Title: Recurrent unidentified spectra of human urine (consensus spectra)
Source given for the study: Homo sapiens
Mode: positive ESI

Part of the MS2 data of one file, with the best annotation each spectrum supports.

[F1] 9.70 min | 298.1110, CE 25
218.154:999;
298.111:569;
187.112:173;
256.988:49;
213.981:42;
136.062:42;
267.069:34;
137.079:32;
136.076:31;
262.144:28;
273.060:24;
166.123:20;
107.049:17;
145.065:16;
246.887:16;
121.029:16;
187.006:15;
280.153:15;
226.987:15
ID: C14H20NO4S+; most likely C14H19NO4S as [M+H]+. No structure assigned. Class: Organic sulfuric acids and derivatives.
Annotated peaks: 187.112 C13H15O+ | 218.154 C14H20NO+ (SO3 lost) | 298.111 C14H20NO4S+ precursor

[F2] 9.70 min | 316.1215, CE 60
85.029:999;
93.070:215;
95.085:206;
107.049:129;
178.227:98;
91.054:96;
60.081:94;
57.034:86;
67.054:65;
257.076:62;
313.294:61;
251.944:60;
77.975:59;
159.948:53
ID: Ion formula C14H22NO5S+; adduct and structure open. This ion alone may not settle the call.
Annotated peaks: 57.034 C3H5O+ | 60.081 C3H10N+ | 67.054 C5H7+ | 85.029 C4H5O2+ | 91.054 C7H7+ | 93.070 C7H9+ | 95.085 C7H11+ | 107.049 C7H7O+

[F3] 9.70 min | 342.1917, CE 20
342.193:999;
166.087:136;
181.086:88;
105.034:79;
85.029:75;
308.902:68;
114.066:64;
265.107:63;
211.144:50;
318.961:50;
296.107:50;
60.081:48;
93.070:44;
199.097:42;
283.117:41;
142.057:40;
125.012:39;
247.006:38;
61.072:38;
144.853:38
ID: CAR 10:3;O2, C17H27NO6, [M+H]+; acylcarnitine by its class-specific fragments.
Annotated peaks: 60.081 C3H10N+ | 85.029 C4H5O2+ | 93.070 C7H9+ | 105.034 C7H5O+ | 125.012 C5H3NO3+• | 166.087 C9H12NO2+ | 181.086 C10H13O3+ | 199.097 C10H15O4+ | 265.107 C14H17O5+ (C3H11NO lost) | 283.117 C14H19O6+ (C3H9N lost) | 342.193 C17H28NO6+ precursor
